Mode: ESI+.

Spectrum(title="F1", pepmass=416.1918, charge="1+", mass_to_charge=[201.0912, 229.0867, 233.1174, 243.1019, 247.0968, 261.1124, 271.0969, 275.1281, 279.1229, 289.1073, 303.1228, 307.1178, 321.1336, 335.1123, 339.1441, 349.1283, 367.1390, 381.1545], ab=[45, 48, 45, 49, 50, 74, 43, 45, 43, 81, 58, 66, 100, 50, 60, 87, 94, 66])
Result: Likely formula C19H26O9 ([M+NH4]+, ion C19H30NO9+). RT 400 s.
Assigned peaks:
  201.0912 = C13H13O2+
  233.1174 = C14H17O3+ (C5H13NO6 lost)
  271.0969 = C16H15O4+ (C3H15NO5 lost)
  275.1281 = C16H19O4+ (C3H11NO5 lost)
  279.1229 = C15H19O5+ (C4H11NO4 lost)
  289.1073 = C16H17O5+ (C3H13NO4 lost)
  303.1228 = C17H19O5+ (C2H11NO4 lost)
  307.1178 = C16H19O6+ (C3H11NO3 lost)
  321.1336 = C17H21O6+ (C2H9NO3 lost)
  335.1123 = C17H19O7+ (C2H11NO2 lost)
  339.1441 = C17H23O7+ (C2H7NO2 lost)
  349.1283 = C18H21O7+ (CH9NO2 lost)
  367.1390 = C18H23O8+ (CH7NO lost)
  381.1545 = C19H25O8+ (H2O + NH3 lost)

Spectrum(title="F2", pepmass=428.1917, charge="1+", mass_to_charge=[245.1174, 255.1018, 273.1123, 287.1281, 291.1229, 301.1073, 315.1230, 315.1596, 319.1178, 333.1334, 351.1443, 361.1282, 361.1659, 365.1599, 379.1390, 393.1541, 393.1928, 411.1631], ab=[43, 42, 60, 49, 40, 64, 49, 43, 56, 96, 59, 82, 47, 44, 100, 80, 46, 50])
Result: Likely formula C20H26O9 ([M+NH4]+, ion C20H30NO9+). RT 399 s.
Assigned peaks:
  245.1174 = C15H17O3+ (C5H13NO6 lost)
  287.1281 = C17H19O4+ (C3H11NO5 lost)
  291.1229 = C16H19O5+ (C4H11NO4 lost)
  301.1073 = C17H17O5+ (C3H13NO4 lost)
  315.1230 = C18H19O5+ (C2H11NO4 lost)
  315.1596 = C19H23O4+ (CH7NO5 lost)
  319.1178 = C17H19O6+ (C3H11NO3 lost)
  333.1334 = C18H21O6+ (C2H9NO3 lost)
  351.1443 = C18H23O7+ (C2H7NO2 lost)
  361.1282 = C19H21O7+ (CH9NO2 lost)
  365.1599 = C19H25O7+ (CH5NO2 lost)
  379.1390 = C19H23O8+ (CH7NO lost)
  393.1541 = C20H25O8+ (H2O + NH3 lost)

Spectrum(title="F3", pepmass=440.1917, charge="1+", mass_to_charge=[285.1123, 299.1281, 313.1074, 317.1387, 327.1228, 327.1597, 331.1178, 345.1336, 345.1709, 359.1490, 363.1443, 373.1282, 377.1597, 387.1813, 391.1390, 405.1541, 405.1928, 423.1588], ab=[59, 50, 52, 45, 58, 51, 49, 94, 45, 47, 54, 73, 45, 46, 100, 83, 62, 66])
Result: The ion is C21H30NO9+. RT 391 s.
Assigned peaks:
  299.1281 = C18H19O4+ (C3H11NO5 lost)
  313.1074 = C18H17O5+ (C3H13NO4 lost)
  317.1387 = C18H21O5+ (C3H9NO4 lost)
  327.1228 = C19H19O5+ (C2H11NO4 lost)
  327.1597 = C20H23O4+ (CH7NO5 lost)
  331.1178 = C18H19O6+ (C3H11NO3 lost)
  345.1336 = C19H21O6+ (C2H9NO3 lost)
  345.1709 = C20H25O5+ (CH5NO4 lost)
  359.1490 = C20H23O6+ (CH7NO3 lost)
  363.1443 = C19H23O7+ (C2H7NO2 lost)
  373.1282 = C20H21O7+ (CH9NO2 lost)
  377.1597 = C20H25O7+ (CH5NO2 lost)
  391.1390 = C20H23O8+ (CH7NO lost)
  405.1541 = C21H25O8+ (H2O + NH3 lost)

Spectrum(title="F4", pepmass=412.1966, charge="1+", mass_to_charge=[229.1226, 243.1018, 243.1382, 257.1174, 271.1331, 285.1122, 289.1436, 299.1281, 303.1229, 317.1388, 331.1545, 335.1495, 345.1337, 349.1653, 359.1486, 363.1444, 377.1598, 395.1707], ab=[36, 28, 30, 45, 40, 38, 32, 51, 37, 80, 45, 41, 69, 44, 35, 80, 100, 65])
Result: Likely formula C20H26O8 ([M+NH4]+, ion C20H30NO8+). RT 395 s.
Assigned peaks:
  229.1226 = C15H17O2+ (C5H13NO6 lost)
  243.1382 = C16H19O2+ (C4H11NO6 lost)
  271.1331 = C17H19O3+ (C3H11NO5 lost)
  285.1122 = C17H17O4+ (C3H13NO4 lost)
  289.1436 = C17H21O4+ (C3H9NO4 lost)
  299.1281 = C18H19O4+ (C2H11NO4 lost)
  303.1229 = C17H19O5+ (C3H11NO3 lost)
  317.1388 = C18H21O5+ (C2H9NO3 lost)
  331.1545 = C19H23O5+ (CH7NO3 lost)
  335.1495 = C18H23O6+ (C2H7NO2 lost)
  345.1337 = C19H21O6+ (CH9NO2 lost)
  349.1653 = C19H25O6+ (CH5NO2 lost)
  359.1486 = C20H23O6+ (2 H2O + NH3 lost)
  363.1444 = C19H23O7+ (CH7NO lost)
  377.1598 = C20H25O7+ (H2O + NH3 lost)
  395.1707 = C20H27O8+ (NH3 lost)

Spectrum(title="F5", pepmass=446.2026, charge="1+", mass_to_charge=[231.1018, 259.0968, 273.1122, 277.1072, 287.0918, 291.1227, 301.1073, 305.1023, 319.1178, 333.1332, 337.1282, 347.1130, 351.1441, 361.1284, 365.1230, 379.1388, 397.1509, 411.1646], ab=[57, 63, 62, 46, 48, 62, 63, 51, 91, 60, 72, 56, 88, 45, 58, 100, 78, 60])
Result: Likely formula C20H28O10 ([M+NH4]+, ion C20H32NO10+). RT 391 s.
Assigned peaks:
  231.1018 = C14H15O3+
  301.1073 = C17H17O5+ (C3H15NO5 lost)
  319.1178 = C17H19O6+ (C3H13NO4 lost)
  333.1332 = C18H21O6+ (C2H11NO4 lost)
  337.1282 = C17H21O7+ (C3H11NO3 lost)
  347.1130 = C18H19O7+ (C2H13NO3 lost)
  351.1441 = C18H23O7+ (C2H9NO3 lost)
  361.1284 = C19H21O7+ (CH11NO3 lost)
  365.1230 = C18H21O8+ (C2H11NO2 lost)
  379.1388 = C19H23O8+ (CH9NO2 lost)
  397.1509 = C19H25O9+ (CH7NO lost)
  411.1646 = C20H27O9+ (H2O + NH3 lost)

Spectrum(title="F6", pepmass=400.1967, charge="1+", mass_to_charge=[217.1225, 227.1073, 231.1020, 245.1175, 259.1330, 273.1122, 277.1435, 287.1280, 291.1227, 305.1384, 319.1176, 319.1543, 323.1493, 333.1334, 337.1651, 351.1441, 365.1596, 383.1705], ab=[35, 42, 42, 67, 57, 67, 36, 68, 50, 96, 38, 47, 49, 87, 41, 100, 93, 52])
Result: Likely formula C19H26O8 ([M+NH4]+, ion C19H30NO8+). RT 403 s.
Assigned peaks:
  217.1225 = C14H17O2+ (C5H13NO6 lost)
  259.1330 = C16H19O3+ (C3H11NO5 lost)
  273.1122 = C16H17O4+ (C3H13NO4 lost)
  277.1435 = C16H21O4+ (C3H9NO4 lost)
  287.1280 = C17H19O4+ (C2H11NO4 lost)
  291.1227 = C16H19O5+ (C3H11NO3 lost)
  305.1384 = C17H21O5+ (C2H9NO3 lost)
  319.1176 = C17H19O6+ (C2H11NO2 lost)
  319.1543 = C18H23O5+ (CH7NO3 lost)
  323.1493 = C17H23O6+ (C2H7NO2 lost)
  333.1334 = C18H21O6+ (CH9NO2 lost)
  337.1651 = C18H25O6+ (CH5NO2 lost)
  351.1441 = C18H23O7+ (CH7NO lost)
  365.1596 = C19H25O7+ (H2O + NH3 lost)
  383.1705 = C19H27O8+ (NH3 lost)

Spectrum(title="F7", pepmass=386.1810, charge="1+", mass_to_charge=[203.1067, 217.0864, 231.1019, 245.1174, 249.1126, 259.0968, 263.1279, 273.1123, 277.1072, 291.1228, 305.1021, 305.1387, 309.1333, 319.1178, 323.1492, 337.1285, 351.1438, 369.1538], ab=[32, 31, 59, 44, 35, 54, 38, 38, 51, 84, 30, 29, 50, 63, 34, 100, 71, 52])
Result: Likely formula C18H24O8 ([M+NH4]+, ion C18H28NO8+). RT 403 s.
Assigned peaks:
  203.1067 = C13H15O2+ (C5H13NO6 lost)
  245.1174 = C15H17O3+ (C3H11NO5 lost)
  249.1126 = C14H17O4+ (C4H11NO4 lost)
  259.0968 = C15H15O4+ (C3H13NO4 lost)
  263.1279 = C15H19O4+ (C3H9NO4 lost)
  273.1123 = C16H17O4+ (C2H11NO4 lost)
  277.1072 = C15H17O5+ (C3H11NO3 lost)
  291.1228 = C16H19O5+ (C2H9NO3 lost)
  305.1021 = C16H17O6+ (C2H11NO2 lost)
  305.1387 = C17H21O5+ (CH7NO3 lost)
  309.1333 = C16H21O6+ (C2H7NO2 lost)
  319.1178 = C17H19O6+ (CH9NO2 lost)
  323.1492 = C17H23O6+ (CH5NO2 lost)
  337.1285 = C17H21O7+ (CH7NO lost)
  351.1438 = C18H23O7+ (H2O + NH3 lost)
  369.1538 = C18H25O8+ (NH3 lost)

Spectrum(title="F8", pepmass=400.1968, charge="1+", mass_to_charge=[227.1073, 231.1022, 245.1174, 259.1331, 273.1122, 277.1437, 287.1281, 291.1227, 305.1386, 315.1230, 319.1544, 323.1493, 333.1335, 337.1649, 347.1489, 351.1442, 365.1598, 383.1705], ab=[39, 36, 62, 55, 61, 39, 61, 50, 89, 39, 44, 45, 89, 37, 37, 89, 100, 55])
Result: Likely formula C19H26O8 ([M+NH4]+, ion C19H30NO8+). RT 395 s.
Assigned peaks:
  259.1331 = C16H19O3+ (C3H11NO5 lost)
  273.1122 = C16H17O4+ (C3H13NO4 lost)
  277.1437 = C16H21O4+ (C3H9NO4 lost)
  287.1281 = C17H19O4+ (C2H11NO4 lost)
  291.1227 = C16H19O5+ (C3H11NO3 lost)
  305.1386 = C17H21O5+ (C2H9NO3 lost)
  315.1230 = C18H19O5+ (CH11NO3 lost)
  319.1544 = C18H23O5+ (CH7NO3 lost)
  323.1493 = C17H23O6+ (C2H7NO2 lost)
  333.1335 = C18H21O6+ (CH9NO2 lost)
  337.1649 = C18H25O6+ (CH5NO2 lost)
  347.1489 = C19H23O6+ (2 H2O + NH3 lost)
  351.1442 = C18H23O7+ (CH7NO lost)
  365.1598 = C19H25O7+ (H2O + NH3 lost)
  383.1705 = C19H27O8+ (NH3 lost)

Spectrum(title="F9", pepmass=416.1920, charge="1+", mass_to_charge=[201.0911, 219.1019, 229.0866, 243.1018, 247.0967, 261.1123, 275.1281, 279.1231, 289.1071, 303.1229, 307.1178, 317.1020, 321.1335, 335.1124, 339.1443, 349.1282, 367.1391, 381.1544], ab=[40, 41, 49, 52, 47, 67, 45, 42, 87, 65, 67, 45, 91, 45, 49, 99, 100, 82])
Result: Likely formula C19H26O9 ([M+NH4]+, ion C19H30NO9+). RT 393 s.
Assigned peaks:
  201.0911 = C13H13O2+
  219.1019 = C13H15O3+ (C6H15NO6 lost)
  275.1281 = C16H19O4+ (C3H11NO5 lost)
  279.1231 = C15H19O5+ (C4H11NO4 lost)
  289.1071 = C16H17O5+ (C3H13NO4 lost)
  303.1229 = C17H19O5+ (C2H11NO4 lost)
  307.1178 = C16H19O6+ (C3H11NO3 lost)
  317.1020 = C17H17O6+ (C2H13NO3 lost)
  321.1335 = C17H21O6+ (C2H9NO3 lost)
  335.1124 = C17H19O7+ (C2H11NO2 lost)
  339.1443 = C17H23O7+ (C2H7NO2 lost)
  349.1282 = C18H21O7+ (CH9NO2 lost)
  367.1391 = C18H23O8+ (CH7NO lost)
  381.1544 = C19H25O8+ (H2O + NH3 lost)

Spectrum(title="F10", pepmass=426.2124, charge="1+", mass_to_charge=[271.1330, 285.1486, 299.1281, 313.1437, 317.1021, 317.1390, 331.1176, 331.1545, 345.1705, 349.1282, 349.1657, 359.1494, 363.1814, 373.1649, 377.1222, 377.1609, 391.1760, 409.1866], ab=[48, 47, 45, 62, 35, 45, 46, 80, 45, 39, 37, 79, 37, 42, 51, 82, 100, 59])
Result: Likely formula C21H28O8 ([M+NH4]+, ion C21H32NO8+). RT 403 s.
Assigned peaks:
  285.1486 = C18H21O3+ (C3H11NO5 lost)
  299.1281 = C18H19O4+ (C3H13NO4 lost)
  313.1437 = C19H21O4+ (C2H11NO4 lost)
  317.1390 = C18H21O5+ (C3H11NO3 lost)
  331.1176 = C18H19O6+ (C3H13NO2 lost)
  331.1545 = C19H23O5+ (C2H9NO3 lost)
  345.1705 = C20H25O5+ (CH7NO3 lost)
  349.1282 = C18H21O7+ (C3H11NO lost)
  349.1657 = C19H25O6+ (C2H7NO2 lost)
  359.1494 = C20H23O6+ (CH9NO2 lost)
  363.1814 = C20H27O6+ (CH5NO2 lost)
  373.1649 = C21H25O6+ (2 H2O + NH3 lost)
  377.1609 = C20H25O7+ (CH7NO lost)
  391.1760 = C21H27O7+ (H2O + NH3 lost)
  409.1866 = C21H29O8+ (NH3 lost)

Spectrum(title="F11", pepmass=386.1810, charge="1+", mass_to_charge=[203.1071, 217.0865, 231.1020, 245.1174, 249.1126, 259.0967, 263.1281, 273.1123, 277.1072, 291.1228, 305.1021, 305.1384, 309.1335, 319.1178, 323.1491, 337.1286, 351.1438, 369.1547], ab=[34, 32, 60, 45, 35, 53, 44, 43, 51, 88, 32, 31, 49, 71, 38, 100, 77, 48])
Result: Likely formula C18H24O8 ([M+NH4]+, ion C18H28NO8+). RT 397 s.
Assigned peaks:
  203.1071 = C13H15O2+ (C5H13NO6 lost)
  245.1174 = C15H17O3+ (C3H11NO5 lost)
  249.1126 = C14H17O4+ (C4H11NO4 lost)
  259.0967 = C15H15O4+ (C3H13NO4 lost)
  263.1281 = C15H19O4+ (C3H9NO4 lost)
  273.1123 = C16H17O4+ (C2H11NO4 lost)
  277.1072 = C15H17O5+ (C3H11NO3 lost)
  291.1228 = C16H19O5+ (C2H9NO3 lost)
  305.1021 = C16H17O6+ (C2H11NO2 lost)
  305.1384 = C17H21O5+ (CH7NO3 lost)
  309.1335 = C16H21O6+ (C2H7NO2 lost)
  319.1178 = C17H19O6+ (CH9NO2 lost)
  323.1491 = C17H23O6+ (CH5NO2 lost)
  337.1286 = C17H21O7+ (CH7NO lost)
  351.1438 = C18H23O7+ (H2O + NH3 lost)
  369.1547 = C18H25O8+ (NH3 lost)

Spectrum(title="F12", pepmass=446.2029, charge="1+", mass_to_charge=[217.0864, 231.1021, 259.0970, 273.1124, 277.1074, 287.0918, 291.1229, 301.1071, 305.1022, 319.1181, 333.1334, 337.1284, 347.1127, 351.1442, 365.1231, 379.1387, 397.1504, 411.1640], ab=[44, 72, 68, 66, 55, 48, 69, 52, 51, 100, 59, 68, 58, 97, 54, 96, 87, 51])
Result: Likely formula C20H28O10 ([M+NH4]+, ion C20H32NO10+). RT 405 s.
Assigned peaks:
  217.0864 = C13H13O3+
  231.1021 = C14H15O3+
  301.1071 = C17H17O5+ (C3H15NO5 lost)
  319.1181 = C17H19O6+ (C3H13NO4 lost)
  333.1334 = C18H21O6+ (C2H11NO4 lost)
  337.1284 = C17H21O7+ (C3H11NO3 lost)
  347.1127 = C18H19O7+ (C2H13NO3 lost)
  351.1442 = C18H23O7+ (C2H9NO3 lost)
  365.1231 = C18H21O8+ (C2H11NO2 lost)
  379.1387 = C19H23O8+ (CH9NO2 lost)
  397.1504 = C19H25O9+ (CH7NO lost)

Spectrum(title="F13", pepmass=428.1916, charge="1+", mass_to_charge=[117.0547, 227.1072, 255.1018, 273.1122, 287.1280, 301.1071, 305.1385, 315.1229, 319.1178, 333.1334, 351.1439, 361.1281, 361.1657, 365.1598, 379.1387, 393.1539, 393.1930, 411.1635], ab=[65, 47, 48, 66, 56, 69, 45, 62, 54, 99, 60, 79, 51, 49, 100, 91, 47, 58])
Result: Likely formula C20H26O9 ([M+NH4]+, ion C20H30NO9+). RT 393 s.
Assigned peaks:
  117.0547 = C5H9O3+
  227.1072 = C15H15O2+
  287.1280 = C17H19O4+ (C3H11NO5 lost)
  301.1071 = C17H17O5+ (C3H13NO4 lost)
  305.1385 = C17H21O5+ (C3H9NO4 lost)
  315.1229 = C18H19O5+ (C2H11NO4 lost)
  319.1178 = C17H19O6+ (C3H11NO3 lost)
  333.1334 = C18H21O6+ (C2H9NO3 lost)
  351.1439 = C18H23O7+ (C2H7NO2 lost)
  361.1281 = C19H21O7+ (CH9NO2 lost)
  365.1598 = C19H25O7+ (CH5NO2 lost)
  379.1387 = C19H23O8+ (CH7NO lost)
  393.1539 = C20H25O8+ (H2O + NH3 lost)

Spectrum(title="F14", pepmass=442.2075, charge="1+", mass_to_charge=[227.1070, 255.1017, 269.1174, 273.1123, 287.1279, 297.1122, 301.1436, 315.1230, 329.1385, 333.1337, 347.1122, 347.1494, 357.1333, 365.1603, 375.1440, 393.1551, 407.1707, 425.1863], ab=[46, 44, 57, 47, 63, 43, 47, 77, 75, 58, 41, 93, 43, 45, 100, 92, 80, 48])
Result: Likely formula C21H28O9 ([M+NH4]+, ion C21H32NO9+). RT 399 s.
Assigned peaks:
  227.1070 = C15H15O2+
  297.1122 = C18H17O4+ (C3H15NO5 lost)
  301.1436 = C18H21O4+ (C3H11NO5 lost)
  315.1230 = C18H19O5+ (C3H13NO4 lost)
  329.1385 = C19H21O5+ (C2H11NO4 lost)
  333.1337 = C18H21O6+ (C3H11NO3 lost)
  347.1122 = C18H19O7+ (C3H13NO2 lost)
  347.1494 = C19H23O6+ (C2H9NO3 lost)
  357.1333 = C20H21O6+ (CH11NO3 lost)
  365.1603 = C19H25O7+ (C2H7NO2 lost)
  375.1440 = C20H23O7+ (CH9NO2 lost)
  393.1551 = C20H25O8+ (CH7NO lost)
  407.1707 = C21H27O8+ (H2O + NH3 lost)

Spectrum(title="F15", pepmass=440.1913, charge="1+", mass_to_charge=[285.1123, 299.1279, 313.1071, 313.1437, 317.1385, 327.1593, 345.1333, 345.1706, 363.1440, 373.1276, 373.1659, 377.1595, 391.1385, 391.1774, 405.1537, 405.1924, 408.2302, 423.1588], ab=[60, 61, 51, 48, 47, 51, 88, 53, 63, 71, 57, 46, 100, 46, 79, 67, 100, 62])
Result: The ion is C21H30NO9+. RT 403 s.
Assigned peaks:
  299.1279 = C18H19O4+ (C3H11NO5 lost)
  313.1071 = C18H17O5+ (C3H13NO4 lost)
  313.1437 = C19H21O4+ (C2H9NO5 lost)
  317.1385 = C18H21O5+ (C3H9NO4 lost)
  327.1593 = C20H23O4+ (CH7NO5 lost)
  345.1333 = C19H21O6+ (C2H9NO3 lost)
  345.1706 = C20H25O5+ (CH5NO4 lost)
  363.1440 = C19H23O7+ (C2H7NO2 lost)
  373.1276 = C20H21O7+ (CH9NO2 lost)
  377.1595 = C20H25O7+ (CH5NO2 lost)
  391.1385 = C20H23O8+ (CH7NO lost)

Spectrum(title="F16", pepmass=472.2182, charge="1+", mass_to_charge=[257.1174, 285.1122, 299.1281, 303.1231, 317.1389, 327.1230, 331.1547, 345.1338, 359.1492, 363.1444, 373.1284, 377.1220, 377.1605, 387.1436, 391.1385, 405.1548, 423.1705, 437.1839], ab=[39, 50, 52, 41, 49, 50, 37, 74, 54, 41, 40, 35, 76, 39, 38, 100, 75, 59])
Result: Likely formula C22H30O10 ([M+NH4]+, ion C22H34NO10+). RT 404 s.
Assigned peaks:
  257.1174 = C16H17O3+
  327.1230 = C19H19O5+ (C3H15NO5 lost)
  331.1547 = C19H23O5+ (C3H11NO5 lost)
  345.1338 = C19H21O6+ (C3H13NO4 lost)
  359.1492 = C20H23O6+ (C2H11NO4 lost)
  363.1444 = C19H23O7+ (C3H11NO3 lost)
  373.1284 = C20H21O7+ (C2H13NO3 lost)
  377.1605 = C20H25O7+ (C2H9NO3 lost)
  387.1436 = C21H23O7+ (CH11NO3 lost)
  391.1385 = C20H23O8+ (C2H11NO2 lost)
  405.1548 = C21H25O8+ (CH9NO2 lost)

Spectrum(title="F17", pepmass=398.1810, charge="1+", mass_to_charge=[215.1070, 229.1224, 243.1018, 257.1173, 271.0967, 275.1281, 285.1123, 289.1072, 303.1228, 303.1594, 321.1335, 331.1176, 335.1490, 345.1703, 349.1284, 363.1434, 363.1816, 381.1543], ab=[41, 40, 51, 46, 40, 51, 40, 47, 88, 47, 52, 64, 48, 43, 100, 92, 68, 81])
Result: Likely formula C19H24O8 ([M+NH4]+, ion C19H28NO8+). RT 397 s.
Assigned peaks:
  215.1070 = C14H15O2+ (C5H13NO6 lost)
  229.1224 = C15H17O2+ (C4H11NO6 lost)
  257.1173 = C16H17O3+ (C3H11NO5 lost)
  271.0967 = C16H15O4+ (C3H13NO4 lost)
  275.1281 = C16H19O4+ (C3H9NO4 lost)
  285.1123 = C17H17O4+ (C2H11NO4 lost)
  289.1072 = C16H17O5+ (C3H11NO3 lost)
  303.1228 = C17H19O5+ (C2H9NO3 lost)
  303.1594 = C18H23O4+ (CH5NO4 lost)
  321.1335 = C17H21O6+ (C2H7NO2 lost)
  331.1176 = C18H19O6+ (CH9NO2 lost)
  335.1490 = C18H23O6+ (CH5NO2 lost)
  349.1284 = C18H21O7+ (CH7NO lost)
  363.1434 = C19H23O7+ (H2O + NH3 lost)
  381.1543 = C19H25O8+ (NH3 lost)

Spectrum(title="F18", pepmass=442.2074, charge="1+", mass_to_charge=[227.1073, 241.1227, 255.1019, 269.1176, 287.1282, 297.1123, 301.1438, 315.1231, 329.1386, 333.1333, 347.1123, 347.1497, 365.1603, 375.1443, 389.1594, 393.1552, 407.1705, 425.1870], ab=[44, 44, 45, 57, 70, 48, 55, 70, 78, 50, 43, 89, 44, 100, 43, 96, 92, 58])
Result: Likely formula C21H28O9 ([M+NH4]+, ion C21H32NO9+). RT 393 s.
Assigned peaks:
  227.1073 = C15H15O2+
  241.1227 = C16H17O2+
  297.1123 = C18H17O4+ (C3H15NO5 lost)
  301.1438 = C18H21O4+ (C3H11NO5 lost)
  315.1231 = C18H19O5+ (C3H13NO4 lost)
  329.1386 = C19H21O5+ (C2H11NO4 lost)
  333.1333 = C18H21O6+ (C3H11NO3 lost)
  347.1123 = C18H19O7+ (C3H13NO2 lost)
  347.1497 = C19H23O6+ (C2H9NO3 lost)
  365.1603 = C19H25O7+ (C2H7NO2 lost)
  375.1443 = C20H23O7+ (CH9NO2 lost)
  389.1594 = C21H25O7+ (2 H2O + NH3 lost)
  393.1552 = C20H25O8+ (CH7NO lost)
  407.1705 = C21H27O8+ (H2O + NH3 lost)

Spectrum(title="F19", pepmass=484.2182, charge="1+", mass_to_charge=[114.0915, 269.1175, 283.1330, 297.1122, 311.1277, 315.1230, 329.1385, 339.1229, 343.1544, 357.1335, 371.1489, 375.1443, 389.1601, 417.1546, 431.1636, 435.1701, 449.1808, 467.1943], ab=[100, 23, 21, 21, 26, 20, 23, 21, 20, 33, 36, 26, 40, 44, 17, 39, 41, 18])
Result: The ion is C23H34NO10+. RT 401 s.
Assigned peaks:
  339.1229 = C20H19O5+ (C3H15NO5 lost)
  343.1544 = C20H23O5+ (C3H11NO5 lost)
  357.1335 = C20H21O6+ (C3H13NO4 lost)
  371.1489 = C21H23O6+ (C2H11NO4 lost)
  375.1443 = C20H23O7+ (C3H11NO3 lost)
  389.1601 = C21H25O7+ (C2H9NO3 lost)
  417.1546 = C22H25O8+ (CH9NO2 lost)
  449.1808 = C23H29O9+ (H2O + NH3 lost)

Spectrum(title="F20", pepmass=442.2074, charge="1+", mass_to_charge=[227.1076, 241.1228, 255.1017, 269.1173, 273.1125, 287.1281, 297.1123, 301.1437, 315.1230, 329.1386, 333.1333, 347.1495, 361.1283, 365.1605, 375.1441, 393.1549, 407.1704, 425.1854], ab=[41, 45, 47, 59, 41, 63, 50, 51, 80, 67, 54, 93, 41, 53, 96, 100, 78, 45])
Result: Likely formula C21H28O9 ([M+NH4]+, ion C21H32NO9+). RT 405 s.
Assigned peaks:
  227.1076 = C15H15O2+
  241.1228 = C16H17O2+
  297.1123 = C18H17O4+ (C3H15NO5 lost)
  301.1437 = C18H21O4+ (C3H11NO5 lost)
  315.1230 = C18H19O5+ (C3H13NO4 lost)
  329.1386 = C19H21O5+ (C2H11NO4 lost)
  333.1333 = C18H21O6+ (C3H11NO3 lost)
  347.1495 = C19H23O6+ (C2H9NO3 lost)
  361.1283 = C19H21O7+ (C2H11NO2 lost)
  365.1605 = C19H25O7+ (C2H7NO2 lost)
  375.1441 = C20H23O7+ (CH9NO2 lost)
  393.1549 = C20H25O8+ (CH7NO lost)
  407.1704 = C21H27O8+ (H2O + NH3 lost)

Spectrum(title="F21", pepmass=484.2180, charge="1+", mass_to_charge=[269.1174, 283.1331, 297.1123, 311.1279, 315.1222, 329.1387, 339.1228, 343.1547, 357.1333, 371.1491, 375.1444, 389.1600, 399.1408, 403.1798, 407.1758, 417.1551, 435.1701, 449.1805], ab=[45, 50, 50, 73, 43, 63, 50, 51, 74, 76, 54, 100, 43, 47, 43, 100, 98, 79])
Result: Likely formula C23H30O10 ([M+NH4]+, ion C23H34NO10+). RT 396 s.
Assigned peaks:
  339.1228 = C20H19O5+ (C3H15NO5 lost)
  343.1547 = C20H23O5+ (C3H11NO5 lost)
  357.1333 = C20H21O6+ (C3H13NO4 lost)
  371.1491 = C21H23O6+ (C2H11NO4 lost)
  375.1444 = C20H23O7+ (C3H11NO3 lost)
  389.1600 = C21H25O7+ (C2H9NO3 lost)
  417.1551 = C22H25O8+ (CH9NO2 lost)
  449.1805 = C23H29O9+ (H2O + NH3 lost)

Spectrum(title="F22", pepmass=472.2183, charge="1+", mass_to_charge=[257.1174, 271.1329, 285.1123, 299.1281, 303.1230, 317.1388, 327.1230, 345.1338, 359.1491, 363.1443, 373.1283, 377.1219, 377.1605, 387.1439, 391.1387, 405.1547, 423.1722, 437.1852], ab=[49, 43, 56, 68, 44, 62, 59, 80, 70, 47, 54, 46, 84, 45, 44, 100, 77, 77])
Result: The ion is C22H34NO10+. RT 398 s.
Assigned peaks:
  257.1174 = C16H17O3+
  327.1230 = C19H19O5+ (C3H15NO5 lost)
  345.1338 = C19H21O6+ (C3H13NO4 lost)
  359.1491 = C20H23O6+ (C2H11NO4 lost)
  363.1443 = C19H23O7+ (C3H11NO3 lost)
  373.1283 = C20H21O7+ (C2H13NO3 lost)
  377.1605 = C20H25O7+ (C2H9NO3 lost)
  387.1439 = C21H23O7+ (CH11NO3 lost)
  391.1387 = C20H23O8+ (C2H11NO2 lost)
  405.1547 = C21H25O8+ (CH9NO2 lost)

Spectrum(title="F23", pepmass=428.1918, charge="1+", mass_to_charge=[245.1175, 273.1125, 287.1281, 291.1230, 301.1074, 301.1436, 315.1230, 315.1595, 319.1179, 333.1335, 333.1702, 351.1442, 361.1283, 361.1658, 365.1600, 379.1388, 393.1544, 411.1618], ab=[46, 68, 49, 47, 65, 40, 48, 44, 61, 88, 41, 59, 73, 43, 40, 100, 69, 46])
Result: Likely formula C20H26O9 ([M+NH4]+, ion C20H30NO9+). RT 405 s.
Assigned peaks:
  245.1175 = C15H17O3+ (C5H13NO6 lost)
  287.1281 = C17H19O4+ (C3H11NO5 lost)
  291.1230 = C16H19O5+ (C4H11NO4 lost)
  301.1074 = C17H17O5+ (C3H13NO4 lost)
  301.1436 = C18H21O4+ (C2H9NO5 lost)
  315.1230 = C18H19O5+ (C2H11NO4 lost)
  315.1595 = C19H23O4+ (CH7NO5 lost)
  319.1179 = C17H19O6+ (C3H11NO3 lost)
  333.1335 = C18H21O6+ (C2H9NO3 lost)
  333.1702 = C19H25O5+ (CH5NO4 lost)
  351.1442 = C18H23O7+ (C2H7NO2 lost)
  361.1283 = C19H21O7+ (CH9NO2 lost)
  365.1600 = C19H25O7+ (CH5NO2 lost)
  379.1388 = C19H23O8+ (CH7NO lost)
  393.1544 = C20H25O8+ (H2O + NH3 lost)

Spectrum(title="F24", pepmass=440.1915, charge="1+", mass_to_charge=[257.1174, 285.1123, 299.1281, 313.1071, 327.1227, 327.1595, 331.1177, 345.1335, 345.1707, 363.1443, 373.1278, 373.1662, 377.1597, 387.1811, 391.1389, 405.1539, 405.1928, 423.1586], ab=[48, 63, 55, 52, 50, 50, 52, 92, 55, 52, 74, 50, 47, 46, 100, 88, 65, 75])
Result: Likely formula C21H26O9 ([M+NH4]+, ion C21H30NO9+). RT 397 s.
Assigned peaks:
  257.1174 = C16H17O3+ (C5H13NO6 lost)
  299.1281 = C18H19O4+ (C3H11NO5 lost)
  313.1071 = C18H17O5+ (C3H13NO4 lost)
  327.1227 = C19H19O5+ (C2H11NO4 lost)
  327.1595 = C20H23O4+ (CH7NO5 lost)
  331.1177 = C18H19O6+ (C3H11NO3 lost)
  345.1335 = C19H21O6+ (C2H9NO3 lost)
  345.1707 = C20H25O5+ (CH5NO4 lost)
  363.1443 = C19H23O7+ (C2H7NO2 lost)
  373.1278 = C20H21O7+ (CH9NO2 lost)
  377.1597 = C20H25O7+ (CH5NO2 lost)
  391.1389 = C20H23O8+ (CH7NO lost)
  405.1539 = C21H25O8+ (H2O + NH3 lost)

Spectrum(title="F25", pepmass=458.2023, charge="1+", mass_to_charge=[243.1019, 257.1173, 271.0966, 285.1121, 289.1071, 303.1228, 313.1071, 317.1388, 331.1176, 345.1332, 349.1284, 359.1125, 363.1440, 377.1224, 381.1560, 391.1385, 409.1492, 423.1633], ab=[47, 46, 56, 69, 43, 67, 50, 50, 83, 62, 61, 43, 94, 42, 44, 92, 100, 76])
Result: Likely formula C21H28O10 ([M+NH4]+, ion C21H32NO10+). RT 390 s.
Assigned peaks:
  243.1019 = C15H15O3+
  313.1071 = C18H17O5+ (C3H15NO5 lost)
  317.1388 = C18H21O5+ (C3H11NO5 lost)
  331.1176 = C18H19O6+ (C3H13NO4 lost)
  345.1332 = C19H21O6+ (C2H11NO4 lost)
  349.1284 = C18H21O7+ (C3H11NO3 lost)
  359.1125 = C19H19O7+ (C2H13NO3 lost)
  363.1440 = C19H23O7+ (C2H9NO3 lost)
  391.1385 = C20H23O8+ (CH9NO2 lost)
  409.1492 = C20H25O9+ (CH7NO lost)

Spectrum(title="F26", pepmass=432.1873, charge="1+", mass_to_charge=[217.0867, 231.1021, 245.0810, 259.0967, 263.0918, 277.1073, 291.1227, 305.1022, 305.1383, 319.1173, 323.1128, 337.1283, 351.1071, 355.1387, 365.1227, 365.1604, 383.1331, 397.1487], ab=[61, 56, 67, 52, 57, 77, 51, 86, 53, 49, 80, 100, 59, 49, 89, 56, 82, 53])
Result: Likely formula C19H26O10 ([M+NH4]+, ion C19H30NO10+). RT 401 s.
Assigned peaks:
  217.0867 = C13H13O3+
  231.1021 = C14H15O3+
  291.1227 = C16H19O5+ (C3H11NO5 lost)
  305.1022 = C16H17O6+ (C3H13NO4 lost)
  305.1383 = C17H21O5+ (C2H9NO5 lost)
  319.1173 = C17H19O6+ (C2H11NO4 lost)
  323.1128 = C16H19O7+ (C3H11NO3 lost)
  337.1283 = C17H21O7+ (C2H9NO3 lost)
  351.1071 = C17H19O8+ (C2H11NO2 lost)
  355.1387 = C17H23O8+ (C2H7NO2 lost)
  365.1227 = C18H21O8+ (CH9NO2 lost)
  383.1331 = C18H23O9+ (CH7NO lost)
  397.1487 = C19H25O9+ (H2O + NH3 lost)

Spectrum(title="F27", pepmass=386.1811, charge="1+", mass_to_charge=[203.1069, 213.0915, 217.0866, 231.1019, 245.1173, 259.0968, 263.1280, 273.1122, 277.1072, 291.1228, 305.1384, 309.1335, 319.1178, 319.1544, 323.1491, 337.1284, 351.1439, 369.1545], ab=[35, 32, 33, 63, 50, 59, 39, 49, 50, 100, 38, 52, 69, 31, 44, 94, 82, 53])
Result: Likely formula C18H24O8 ([M+NH4]+, ion C18H28NO8+). RT 391 s.
Assigned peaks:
  203.1069 = C13H15O2+ (C5H13NO6 lost)
  245.1173 = C15H17O3+ (C3H11NO5 lost)
  259.0968 = C15H15O4+ (C3H13NO4 lost)
  263.1280 = C15H19O4+ (C3H9NO4 lost)
  273.1122 = C16H17O4+ (C2H11NO4 lost)
  277.1072 = C15H17O5+ (C3H11NO3 lost)
  291.1228 = C16H19O5+ (C2H9NO3 lost)
  305.1384 = C17H21O5+ (CH7NO3 lost)
  309.1335 = C16H21O6+ (C2H7NO2 lost)
  319.1178 = C17H19O6+ (CH9NO2 lost)
  323.1491 = C17H23O6+ (CH5NO2 lost)
  337.1284 = C17H21O7+ (CH7NO lost)
  351.1439 = C18H23O7+ (H2O + NH3 lost)
  369.1545 = C18H25O8+ (NH3 lost)

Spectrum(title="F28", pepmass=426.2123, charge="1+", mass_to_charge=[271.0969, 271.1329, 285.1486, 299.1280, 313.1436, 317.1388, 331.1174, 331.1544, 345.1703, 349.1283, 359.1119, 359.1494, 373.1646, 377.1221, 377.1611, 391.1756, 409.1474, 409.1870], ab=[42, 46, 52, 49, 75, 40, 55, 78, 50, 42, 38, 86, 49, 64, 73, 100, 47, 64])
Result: Likely formula C21H28O8 ([M+NH4]+, ion C21H32NO8+). RT 396 s.
Assigned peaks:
  285.1486 = C18H21O3+ (C3H11NO5 lost)
  299.1280 = C18H19O4+ (C3H13NO4 lost)
  313.1436 = C19H21O4+ (C2H11NO4 lost)
  317.1388 = C18H21O5+ (C3H11NO3 lost)
  331.1174 = C18H19O6+ (C3H13NO2 lost)
  331.1544 = C19H23O5+ (C2H9NO3 lost)
  345.1703 = C20H25O5+ (CH7NO3 lost)
  349.1283 = C18H21O7+ (C3H11NO lost)
  359.1494 = C20H23O6+ (CH9NO2 lost)
  373.1646 = C21H25O6+ (2 H2O + NH3 lost)
  391.1756 = C21H27O7+ (H2O + NH3 lost)
  409.1870 = C21H29O8+ (NH3 lost)

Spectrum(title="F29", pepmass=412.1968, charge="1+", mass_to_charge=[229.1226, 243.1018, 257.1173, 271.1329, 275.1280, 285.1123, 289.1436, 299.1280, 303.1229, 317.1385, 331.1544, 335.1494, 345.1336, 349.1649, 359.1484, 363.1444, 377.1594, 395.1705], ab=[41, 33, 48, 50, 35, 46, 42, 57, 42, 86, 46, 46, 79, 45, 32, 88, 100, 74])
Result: Likely formula C20H26O8 ([M+NH4]+, ion C20H30NO8+). RT 402 s.
Assigned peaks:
  229.1226 = C15H17O2+ (C5H13NO6 lost)
  271.1329 = C17H19O3+ (C3H11NO5 lost)
  275.1280 = C16H19O4+ (C4H11NO4 lost)
  285.1123 = C17H17O4+ (C3H13NO4 lost)
  289.1436 = C17H21O4+ (C3H9NO4 lost)
  299.1280 = C18H19O4+ (C2H11NO4 lost)
  303.1229 = C17H19O5+ (C3H11NO3 lost)
  317.1385 = C18H21O5+ (C2H9NO3 lost)
  331.1544 = C19H23O5+ (CH7NO3 lost)
  335.1494 = C18H23O6+ (C2H7NO2 lost)
  345.1336 = C19H21O6+ (CH9NO2 lost)
  349.1649 = C19H25O6+ (CH5NO2 lost)
  359.1484 = C20H23O6+ (2 H2O + NH3 lost)
  363.1444 = C19H23O7+ (CH7NO lost)
  377.1594 = C20H25O7+ (H2O + NH3 lost)
  395.1705 = C20H27O8+ (NH3 lost)

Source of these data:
Source given for the study: Ocean Environmental Samples
Instrument: Q Exactive
Study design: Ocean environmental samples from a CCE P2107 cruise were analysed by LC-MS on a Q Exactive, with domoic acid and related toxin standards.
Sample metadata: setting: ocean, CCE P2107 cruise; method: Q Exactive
Study: 220420 CCEP2107JA EnvMetabOrbi
